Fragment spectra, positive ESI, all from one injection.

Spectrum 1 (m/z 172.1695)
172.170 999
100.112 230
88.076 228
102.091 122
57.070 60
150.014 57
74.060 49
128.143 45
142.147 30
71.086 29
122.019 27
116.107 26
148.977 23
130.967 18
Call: Ion C10H22NO+, likely [M+H]+ of C10H21NO; structure open. Confidence 0.95. Elutes at 4.4 min.
Peak assignments: 57.070 = C4H9+; 71.086 = C5H11+; 74.060 = C3H8NO+ (C7H14 lost); 88.076 = C4H10NO+ (C6H12 lost); 100.112 = C6H14N+ (C4H8O lost); 102.091 = C5H12NO+ (C5H10 lost); 116.107 = C6H14NO+ (C4H8 lost); 128.143 = C8H18N+ (C2H4O lost); 172.170 = C10H22NO+ precursor
Candidates for C10H21NO [M+H]+, with the chance of each: N,N-Dimethyloctanamide, CCCCCCCC(=O)N(C)C (0.08); N-pentylpentanamide, CCCCCNC(=O)CCCC (0.05); Decanamide, CCCCCCCCCC(N)=O (0.05); not listed (0.82)

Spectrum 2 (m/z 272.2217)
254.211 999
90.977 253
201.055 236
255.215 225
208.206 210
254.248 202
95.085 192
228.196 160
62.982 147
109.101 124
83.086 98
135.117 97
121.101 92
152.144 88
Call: Ion C15H30NO3+, likely [M+H]+ of C15H29NO3; structure open. Confidence 0.80. Elutes at 4.4 min.
Peak assignments: 83.086 = C6H11+; 95.085 = C7H11+; 109.101 = C8H13+; 121.101 = C9H13+; 135.117 = C10H15+; 152.144 = C10H18N+; 208.206 = C14H26N+ (CH2O2 + H2O lost); 228.196 = C13H26NO2+ (C2H4O lost); 254.211 = C15H28NO2+ (H2O lost)

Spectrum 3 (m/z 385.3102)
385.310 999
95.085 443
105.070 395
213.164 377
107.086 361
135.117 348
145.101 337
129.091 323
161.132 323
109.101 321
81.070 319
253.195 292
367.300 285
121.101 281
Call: The ion is C26H41O2+. Class: Steroids and steroid derivatives. Confidence 1.00. Elutes at 4.2 min.
Peak assignments: 81.070 = C6H9+; 95.085 = C7H11+; 105.070 = C8H9+; 107.086 = C8H11+; 109.101 = C8H13+; 121.101 = C9H13+; 129.091 = C7H13O2+; 135.117 = C10H15+; 145.101 = C11H13+; 161.132 = C12H17+; 213.164 = C16H21+; 253.195 = C19H25+; 367.300 = C26H39O+ (H2O lost); 385.310 = C26H41O2+ precursor

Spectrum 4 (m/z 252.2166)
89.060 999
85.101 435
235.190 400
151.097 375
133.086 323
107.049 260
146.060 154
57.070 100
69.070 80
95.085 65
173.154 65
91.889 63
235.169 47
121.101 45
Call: Ion C12H30NO4+, likely [M+NH4]+ of C12H26O4; structure open. Class: Organooxygen compounds. Confidence 0.95. Elutes at 3.9 min.
Peak assignments: 57.070 = C4H9+; 69.070 = C5H9+; 85.101 = C6H13+; 89.060 = C4H9O2+; 95.085 = C7H11+; 121.101 = C9H13+; 133.086 = C6H13O3+; 151.097 = C6H15O4+; 173.154 = C10H21O2+ (C2H9NO2 lost); 235.190 = C12H27O4+ (NH3 lost)
Candidates for C12H26O4 [M+NH4]+, with the chance of each: 2-[2-(2-hexoxyethoxy)ethoxy]ethanol, CCCCCCOCCOCCOCCO (0.30); 2-[2-[2-(4-methylpentoxy)ethoxy]ethoxy]ethanol, CC(C)CCCOCCOCCOCCO (0.16); not listed (0.54)

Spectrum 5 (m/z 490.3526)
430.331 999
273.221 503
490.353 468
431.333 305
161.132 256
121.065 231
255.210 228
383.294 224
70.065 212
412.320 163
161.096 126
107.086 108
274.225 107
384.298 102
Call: Ion C29H48NO5+, likely [M+H]+ of C29H47NO5; structure open. Class: Steroids and steroid derivatives. Confidence 0.95. Elutes at 3.7 min.
Peak assignments: 70.065 = C4H8N+; 107.086 = C8H11+; 121.065 = C8H9O+; 161.096 = C11H13O+; 161.132 = C12H17+; 255.210 = C19H27+; 273.221 = C19H29O+; 383.294 = C26H39O2+; 412.320 = C27H42NO2+ (C2H6O3 lost); 430.331 = C27H44NO3+ (C2H4O2 lost); 490.353 = C29H48NO5+ precursor
Candidates for C29H47NO5 [M+H]+, with the chance of each: CC(=O)OC1CC(CO)CNC12OC1CC3C4CCC5CC(O)CCC5(C)C4CCC3(C)C1C2C (in silico) (0.10); not listed (0.90)

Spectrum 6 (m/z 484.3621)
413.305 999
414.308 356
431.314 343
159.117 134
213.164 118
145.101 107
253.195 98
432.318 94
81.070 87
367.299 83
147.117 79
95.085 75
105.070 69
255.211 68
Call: Ion C27H50NO6+, likely [M+NH4]+ of C27H46O6; structure open. Class: Steroids and steroid derivatives. Confidence 0.96. Elutes at 4.5 min.
Peak assignments: 81.070 = C6H9+; 95.085 = C7H11+; 105.070 = C8H9+; 145.101 = C11H13+; 147.117 = C11H15+; 159.117 = C12H15+; 213.164 = C16H21+; 253.195 = C19H25+; 255.211 = C19H27+; 367.299 = C26H39O+; 413.305 = C27H41O3+ (H9NO3 lost); 431.314 = C27H43O4+ (2 H2O + NH3 lost)
Candidates for C27H46O6 [M+NH4]+, with the chance of each: CC(CCC(O)C(C)C(=O)O)C1CCC2C3C(O)CC4CC(O)CCC4(C)C3CC(O)C12C (0.13); CC(CCCC(C)(O)C(=O)O)C1CCC2C3C(O)CC4CC(O)CCC4(C)C3CC(O)C12C (0.11); CC(CCC(O)C(C)C(=O)O)C1C(O)CC2C3C(O)CC4CC(O)CCC4(C)C3CCC21C (0.03); not listed (0.73)

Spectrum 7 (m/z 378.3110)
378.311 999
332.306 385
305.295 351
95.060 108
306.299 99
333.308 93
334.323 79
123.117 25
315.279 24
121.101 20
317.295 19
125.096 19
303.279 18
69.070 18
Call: Ion C22H40N3O2+, likely [M+H]+ of C22H39N3O2; structure open. Class: Carboxylic acids and derivatives. Confidence 0.94. Elutes at 4.4 min.
Peak assignments: 69.070 = C5H9+; 95.060 = C5H7N2+; 121.101 = C9H13+; 123.117 = C9H15+; 125.096 = C8H13O+; 303.279 = C20H35N2+ (C2H5NO2 lost); 305.295 = C20H37N2+ (C2H3NO2 lost); 315.279 = C21H35N2+ (CH5NO2 lost); 317.295 = C21H37N2+ (CH3NO2 lost); 332.306 = C21H38N3+ (CH2O2 lost); 334.323 = C21H40N3+ (CO2 lost); 378.311 = C22H40N3O2+ precursor
Candidates for C22H39N3O2 [M+H]+, with the chance of each: CCCCCCCCCCCCCCCC1NC(C(=O)O)Cc2[nH]cnc21 (in silico) (0.19); not listed (0.81)

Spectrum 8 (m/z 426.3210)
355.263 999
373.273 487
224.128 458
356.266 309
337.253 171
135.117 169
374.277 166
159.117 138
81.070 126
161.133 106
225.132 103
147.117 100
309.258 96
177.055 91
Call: The ion is C24H44NO5+. Confidence 1.00. Elutes at 3.8 min.
Peak assignments: 81.070 = C6H9+; 135.117 = C10H15+; 147.117 = C11H15+; 159.117 = C12H15+; 161.133 = C12H17+; 177.055 = C10H9O3+; 224.128 = C12H18NO3+; 309.258 = C23H33+; 337.253 = C24H33O+ (H11NO4 lost); 355.263 = C24H35O2+ (H9NO3 lost); 373.273 = C24H37O3+ (2 H2O + NH3 lost)

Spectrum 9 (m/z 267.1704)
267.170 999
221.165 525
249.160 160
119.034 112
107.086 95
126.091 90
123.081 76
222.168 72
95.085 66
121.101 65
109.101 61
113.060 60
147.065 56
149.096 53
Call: Ion C14H23N2O3+, likely [M+H]+ of C14H22N2O3; structure open. Confidence 0.83. Elutes at 3.7 min.
Peak assignments: 95.085 = C7H11+; 107.086 = C8H11+; 109.101 = C8H13+; 113.060 = C6H9O2+; 121.101 = C9H13+; 123.081 = C8H11O+; 126.091 = C7H12NO+; 149.096 = C10H13O+; 221.165 = C13H21N2O+ (CH2O2 lost); 249.160 = C14H21N2O2+ (H2O lost); 267.170 = C14H23N2O3+ precursor

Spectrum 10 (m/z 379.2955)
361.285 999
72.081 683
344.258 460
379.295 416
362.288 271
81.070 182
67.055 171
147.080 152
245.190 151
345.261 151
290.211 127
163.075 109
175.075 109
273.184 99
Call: Ion C22H39N2O3+, likely [M+H]+ of C22H38N2O3; structure open. Confidence 0.88. Elutes at 3.9 min.
Peak assignments: 67.055 = C5H7+; 72.081 = C4H10N+; 81.070 = C6H9+; 147.080 = C10H11O+; 163.075 = C10H11O2+; 175.075 = C11H11O2+; 245.190 = C17H25O+; 290.211 = C18H28NO2+ (C4H11NO lost); 344.258 = C22H34NO2+ (H2O + NH3 lost); 361.285 = C22H37N2O2+ (H2O lost); 379.295 = C22H39N2O3+ precursor

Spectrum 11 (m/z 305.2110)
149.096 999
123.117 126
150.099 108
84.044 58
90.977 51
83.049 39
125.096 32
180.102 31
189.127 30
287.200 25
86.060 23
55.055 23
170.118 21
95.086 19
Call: Ion C19H29O3+, likely [M+H]+ of C19H28O3; structure open. Confidence 0.95. Elutes at 4.2 min.
Peak assignments: 123.117 = C9H15+; 149.096 = C10H13O+
Candidates for C19H28O3 [M+H]+, with the chance of each: Cc1cc(C)c2c(c1C)OC(C)(CCCC(C)C(=O)O)CC2 (in silico) (0.15); not listed (0.85)

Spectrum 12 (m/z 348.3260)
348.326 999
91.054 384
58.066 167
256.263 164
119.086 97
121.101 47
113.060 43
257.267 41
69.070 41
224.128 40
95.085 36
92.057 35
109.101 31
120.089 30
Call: Ion C23H42NO+, likely [M]+ of C23H42NO; structure open. Class: Benzene and substituted derivatives. Confidence 0.90. Elutes at 4.3 min.
Peak assignments: 58.066 = C3H8N+; 69.070 = C5H9+; 91.054 = C7H7+; 95.085 = C7H11+; 109.101 = C8H13+; 119.086 = C9H11+; 121.101 = C9H13+; 256.263 = C16H34NO+ (C7H8 lost); 348.326 = C23H42NO+ precursor
Candidates for C23H42NO [M]+, with the chance of each: C[N+](C)(CCCCCCCCCCCCCCO)Cc1ccccc1 (in silico) (0.20); not listed (0.80)

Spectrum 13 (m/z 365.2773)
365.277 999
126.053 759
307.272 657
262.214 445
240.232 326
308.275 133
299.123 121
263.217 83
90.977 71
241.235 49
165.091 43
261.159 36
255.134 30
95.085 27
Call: [M+Na]+ of C19H38N2O3: Lauramidopropyl betaine, CCCCCCCCCCCC(=O)NCCC[N+](C)(C)CC(=O)[O-], or an isomer much like it. Confidence 0.90. Elutes at 4.2 min.
Peak assignments: 126.053 = C4H9NNaO2+; 165.091 = C10H13O2+; 240.232 = C15H30NO+; 262.214 = C15H29NNaO+; 307.272 = C17H36N2NaO+ (C2H2O2 lost); 365.277 = C19H38N2NaO3+ precursor
Candidates for C19H38N2O3 [M+Na]+, with the chance of each: Lauramidopropyl betaine, CCCCCCCCCCCC(=O)NCCC[N+](C)(C)CC(=O)[O-] (0.90); not listed (0.10)

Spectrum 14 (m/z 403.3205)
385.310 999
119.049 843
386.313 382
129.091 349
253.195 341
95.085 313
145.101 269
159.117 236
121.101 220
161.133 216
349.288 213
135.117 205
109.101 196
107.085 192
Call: The ion is C26H43O3+. Class: Steroids and steroid derivatives. Confidence 0.98. Elutes at 4.2 min.
Peak assignments: 95.085 = C7H11+; 107.085 = C8H11+; 109.101 = C8H13+; 119.049 = C8H7O+; 121.101 = C9H13+; 129.091 = C7H13O2+; 135.117 = C10H15+; 145.101 = C11H13+; 159.117 = C12H15+; 161.133 = C12H17+; 349.288 = C26H37+ (3 H2O lost); 385.310 = C26H41O2+ (H2O lost)

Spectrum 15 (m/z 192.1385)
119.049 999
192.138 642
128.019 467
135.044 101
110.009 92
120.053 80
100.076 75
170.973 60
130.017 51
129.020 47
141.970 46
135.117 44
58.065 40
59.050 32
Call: The ion is C12H18NO+. Class: Benzene and substituted derivatives. Confidence 1.00. Elutes at 4.0 min.
Peak assignments: 58.065 = C3H8N+; 100.076 = C5H10NO+ (C7H8 lost); 119.049 = C8H7O+ (C4H11N lost); 135.117 = C10H15+ (C2H3NO lost); 192.138 = C12H18NO+ precursor

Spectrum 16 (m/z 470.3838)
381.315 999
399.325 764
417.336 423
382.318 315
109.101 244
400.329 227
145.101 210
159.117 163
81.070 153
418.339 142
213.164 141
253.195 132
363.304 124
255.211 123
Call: Ion C27H52NO5+, likely [M+NH4]+ of C27H48O5; structure open. Confidence 0.99. Elutes at 4.4 min.
Peak assignments: 81.070 = C6H9+; 109.101 = C8H13+; 145.101 = C11H13+; 159.117 = C12H15+; 213.164 = C16H21+; 253.195 = C19H25+; 255.211 = C19H27+; 381.315 = C27H41O+ (H11NO4 lost); 399.325 = C27H43O2+ (H9NO3 lost); 417.336 = C27H45O3+ (2 H2O + NH3 lost)
Candidates for C27H48O5 [M+NH4]+, with the chance of each: 5beta-Bufol, CC(CCCC(C)(O)CO)C1CCC2C3C(O)CC4CC(O)CCC4(C)C3CC(O)C12C (0.14); 5b-Cholestane-3a,7a,12a,24,25-pentol, CC(CCC(O)C(C)(C)O)C1CCC2C3C(O)CC4CC(O)CCC4(C)C3CC(O)C12C (0.08); 5b-Cholestane-3a,7a,12a,23R,25-pentol, CC(CC(O)CC(C)(C)O)C1CCC2C3C(O)CC4CC(O)CCC4(C)C3CC(O)C12C (0.05); 5beta-cholestane-3alpha,7alpha,12alpha,24,26-pentol, CC(CO)C(O)CCC(C)C1CCC2C3C(O)CC4CC(O)CCC4(C)C3CC(O)C12C (0.04); not listed (0.69)

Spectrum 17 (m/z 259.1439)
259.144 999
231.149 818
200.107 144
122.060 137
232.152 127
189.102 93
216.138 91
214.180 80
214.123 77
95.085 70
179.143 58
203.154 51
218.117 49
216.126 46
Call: The ion is C15H19N2O2+. Confidence 0.99. Elutes at 3.8 min.
Peak assignments: 95.085 = C7H11+; 122.060 = C7H8NO+; 189.102 = C11H13N2O+ (C4H6O lost); 200.107 = C13H14NO+ (C2H5NO lost); 203.154 = C13H19N2+ (C2O2 lost); 214.123 = C14H16NO+ (CH3NO lost); 216.138 = C14H18NO+ (HNCO lost); 218.117 = C13H16NO2+ (C2H3N lost); 231.149 = C14H19N2O+ (CO lost); 259.144 = C15H19N2O2+ precursor

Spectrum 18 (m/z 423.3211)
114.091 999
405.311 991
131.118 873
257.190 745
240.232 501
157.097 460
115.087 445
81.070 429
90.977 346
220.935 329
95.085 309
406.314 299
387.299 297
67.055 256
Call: Ion C24H43N2O4+, likely [M+H]+ of C24H42N2O4; structure open. Confidence 0.86. Elutes at 4.2 min.
Peak assignments: 67.055 = C5H7+; 81.070 = C6H9+; 95.085 = C7H11+; 114.091 = C6H12NO+; 115.087 = C5H11N2O+; 131.118 = C6H15N2O+; 157.097 = C7H13N2O2+; 240.232 = C15H30NO+; 405.311 = C24H41N2O3+ (H2O lost)

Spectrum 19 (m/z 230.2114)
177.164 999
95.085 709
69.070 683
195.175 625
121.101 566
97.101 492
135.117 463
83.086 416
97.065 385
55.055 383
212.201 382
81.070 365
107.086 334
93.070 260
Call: The ion is C13H28NO2+. Class: Fatty Acyls. Confidence 0.99. Elutes at 3.9 min.
Peak assignments: 55.055 = C4H7+; 69.070 = C5H9+; 81.070 = C6H9+; 83.086 = C6H11+; 93.070 = C7H9+; 95.085 = C7H11+; 97.065 = C6H9O+; 97.101 = C7H13+; 107.086 = C8H11+; 121.101 = C9H13+; 135.117 = C10H15+ (C3H13NO2 lost); 177.164 = C13H21+ (2 H2O + NH3 lost); 195.175 = C13H23O+ (H2O + NH3 lost); 212.201 = C13H26NO+ (H2O lost)

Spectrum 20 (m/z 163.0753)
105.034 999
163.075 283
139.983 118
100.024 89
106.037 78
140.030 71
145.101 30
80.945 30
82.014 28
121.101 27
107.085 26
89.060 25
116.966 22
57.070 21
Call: The ion is C10H11O2+. May be an in-source fragment. Confidence 0.94. Elutes at 3.9 min.
Peak assignments: 105.034 = C7H5O+ (C3H6O lost); 163.075 = C10H11O2+ precursor

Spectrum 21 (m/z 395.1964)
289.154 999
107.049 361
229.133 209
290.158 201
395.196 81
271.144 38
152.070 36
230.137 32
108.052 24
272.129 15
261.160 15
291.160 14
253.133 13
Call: Ion C23H27N2O4+, likely [M+H]+ of C23H26N2O4; structure open. Confidence 0.98. Elutes at 4.1 min.
Peak assignments: 107.049 = C7H7O+; 229.133 = C14H17N2O+; 289.154 = C16H21N2O3+; 395.196 = C23H27N2O4+ precursor

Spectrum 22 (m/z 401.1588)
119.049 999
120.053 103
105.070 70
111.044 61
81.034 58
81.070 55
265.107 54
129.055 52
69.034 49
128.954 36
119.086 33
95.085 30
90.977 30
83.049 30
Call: Ion C22H25O7+, likely [M+H]+ of C22H24O7; structure open. Class: Benzene and substituted derivatives. Confidence 0.92. Elutes at 4.0 min.
Peak assignments: 69.034 = C4H5O+; 81.034 = C5H5O+; 81.070 = C6H9+; 105.070 = C8H9+; 111.044 = C6H7O2+; 119.049 = C8H7O+; 129.055 = C6H9O3+; 265.107 = C14H17O5+

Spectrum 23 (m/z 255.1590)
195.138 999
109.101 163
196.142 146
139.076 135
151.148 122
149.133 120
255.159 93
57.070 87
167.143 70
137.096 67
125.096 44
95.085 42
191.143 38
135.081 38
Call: The ion is C14H23O4+. Confidence 0.99. Elutes at 4.2 min.
Peak assignments: 57.070 = C4H9+; 95.085 = C7H11+; 109.101 = C8H13+; 125.096 = C8H13O+; 137.096 = C9H13O+; 139.076 = C8H11O2+; 149.133 = C11H17+; 151.148 = C11H19+; 167.143 = C11H19O+ (C3H4O3 lost); 195.138 = C12H19O2+ (C2H4O2 lost); 255.159 = C14H23O4+ precursor

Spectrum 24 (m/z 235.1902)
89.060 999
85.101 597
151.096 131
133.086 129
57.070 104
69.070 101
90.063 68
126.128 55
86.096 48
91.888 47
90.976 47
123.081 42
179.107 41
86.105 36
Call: The ion is C12H27O4+. Confidence 1.00. Elutes at 3.9 min.
Peak assignments: 57.070 = C4H9+; 69.070 = C5H9+; 85.101 = C6H13+; 89.060 = C4H9O2+; 123.081 = C8H11O+; 133.086 = C6H13O3+; 151.096 = C6H15O4+ (C6H12 lost)

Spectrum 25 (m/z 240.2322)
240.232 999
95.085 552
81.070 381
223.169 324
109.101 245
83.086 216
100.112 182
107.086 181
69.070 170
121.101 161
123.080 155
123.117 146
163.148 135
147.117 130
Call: The ion is C15H30NO+. Confidence 0.99. Elutes at 4.2 min.
Peak assignments: 69.070 = C5H9+; 81.070 = C6H9+; 83.086 = C6H11+; 95.085 = C7H11+; 100.112 = C6H14N+; 107.086 = C8H11+; 109.101 = C8H13+; 121.101 = C9H13+; 123.080 = C8H11O+; 123.117 = C9H15+; 163.148 = C12H19+ (C3H11NO lost); 240.232 = C15H30NO+ precursor

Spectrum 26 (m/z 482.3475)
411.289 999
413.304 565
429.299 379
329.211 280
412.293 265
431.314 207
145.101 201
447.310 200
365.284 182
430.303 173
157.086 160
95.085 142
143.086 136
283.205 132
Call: Ion C27H48NO6+, likely [M+NH4]+ of C27H44O6; structure open. Class: Steroids and steroid derivatives. Confidence 0.98. Elutes at 4.2 min.
Peak assignments: 95.085 = C7H11+; 143.086 = C11H11+; 145.101 = C11H13+; 157.086 = C8H13O3+; 365.284 = C26H37O+; 411.289 = C27H39O3+ (H9NO3 lost); 429.299 = C27H41O4+ (2 H2O + NH3 lost); 447.310 = C27H43O5+ (H2O + NH3 lost)

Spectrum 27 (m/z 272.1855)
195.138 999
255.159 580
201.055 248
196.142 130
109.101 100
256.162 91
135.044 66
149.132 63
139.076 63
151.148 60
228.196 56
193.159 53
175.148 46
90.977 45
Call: The ion is C14H26NO4+. Confidence 1.00. Elutes at 4.3 min.
Peak assignments: 109.101 = C8H13+; 135.044 = C8H7O2+; 139.076 = C8H11O2+; 149.132 = C11H17+; 151.148 = C11H19+; 175.148 = C13H19+ (CH7NO4 lost); 193.159 = C13H21O+ (CH5NO3 lost); 195.138 = C12H19O2+ (C2H7NO2 lost); 228.196 = C13H26NO2+ (CO2 lost); 255.159 = C14H23O4+ (NH3 lost)

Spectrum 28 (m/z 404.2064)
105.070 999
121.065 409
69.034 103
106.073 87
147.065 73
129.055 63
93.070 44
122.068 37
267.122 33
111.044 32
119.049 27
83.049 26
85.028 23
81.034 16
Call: Ion C22H30NO6+, likely [M+NH4]+ of C22H26O6; structure open. Confidence 0.98. Elutes at 4.5 min.
Peak assignments: 69.034 = C4H5O+; 93.070 = C7H9+; 105.070 = C8H9+; 121.065 = C8H9O+; 129.055 = C6H9O3+; 147.065 = C6H11O4+
Candidates for C22H26O6 [M+NH4]+, with the chance of each: Cc1ccc(C2OC3COC(c4ccc(C)cc4)OC3C(C(O)CO)O2)cc1 (0.47); Cc1ccc(C2OCC(C(O)C(O)C3COC(c4ccc(C)cc4)O3)O2)cc1 (0.09); Cc1ccccc1C1OC2COC(c3ccccc3C)OC2C(C(O)CO)O1 (0.04); Cc1ccc(C2OCC(C3OC(c4ccc(C)cc4)OC3C(O)CO)O2)cc1 (0.03); not listed (0.37)

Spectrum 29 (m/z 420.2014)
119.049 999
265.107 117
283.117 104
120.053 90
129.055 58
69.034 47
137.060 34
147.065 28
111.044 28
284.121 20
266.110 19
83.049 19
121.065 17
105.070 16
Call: Ion C22H30NO7+, likely [M+NH4]+ of C22H26O7; structure open. Class: Benzene and substituted derivatives. Confidence 0.98. Elutes at 4.3 min.
Peak assignments: 69.034 = C4H5O+; 119.049 = C8H7O+; 129.055 = C6H9O3+; 265.107 = C14H17O5+; 283.117 = C14H19O6+

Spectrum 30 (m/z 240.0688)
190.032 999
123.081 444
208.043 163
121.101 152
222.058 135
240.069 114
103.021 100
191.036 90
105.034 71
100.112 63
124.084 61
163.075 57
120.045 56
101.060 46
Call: Best ion formula, uncertain: C11H14NO3S+. Confidence 0.80. Elutes at 3.7 min.
Peak assignments: 101.060 = C5H9O2+; 103.021 = C4H7OS+; 105.034 = C7H5O+; 120.045 = C7H6NO+; 121.101 = C9H13+; 123.081 = C8H11O+; 163.075 = C10H11O2+ (CH3NOS lost); 190.032 = C10H8NOS+ (CH6O2 lost); 208.043 = C10H10NO2S+ (CH4O lost); 222.058 = C11H12NO2S+ (H2O lost); 240.069 = C11H14NO3S+ precursor

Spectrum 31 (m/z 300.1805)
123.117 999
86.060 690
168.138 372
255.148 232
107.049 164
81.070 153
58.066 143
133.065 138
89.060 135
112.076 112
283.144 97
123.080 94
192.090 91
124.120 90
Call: The ion is C15H26NO5+. Confidence 1.00. Elutes at 3.8 min.
Peak assignments: 58.066 = C3H8N+; 81.070 = C6H9+; 86.060 = C4H8NO+; 89.060 = C4H9O2+; 107.049 = C7H7O+; 112.076 = C6H10NO+; 123.080 = C8H11O+; 123.117 = C9H15+; 133.065 = C9H9O+; 168.138 = C10H18NO+

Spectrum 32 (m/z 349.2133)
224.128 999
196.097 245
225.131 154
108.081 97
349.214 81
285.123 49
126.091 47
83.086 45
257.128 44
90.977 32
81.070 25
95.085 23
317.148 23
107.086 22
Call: No annotation. Elutes at 3.7 min.

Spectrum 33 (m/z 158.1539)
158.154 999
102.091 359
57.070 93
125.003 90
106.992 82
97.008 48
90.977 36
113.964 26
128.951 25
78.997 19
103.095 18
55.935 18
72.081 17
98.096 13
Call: The ion is C9H20NO+. Confidence 1.00. Elutes at 4.1 min.
Peak assignments: 57.070 = C4H9+; 72.081 = C4H10N+ (C5H10O lost); 102.091 = C5H12NO+ (C4H8 lost); 158.154 = C9H20NO+ precursor

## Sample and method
Source: Homo sapiens
Acquired on: Q Exactive
Material: stool
Clinical group: schizophrenia
Method: positive mode, Q Exactive
Study: Schizophrenia and aging study
MassIVE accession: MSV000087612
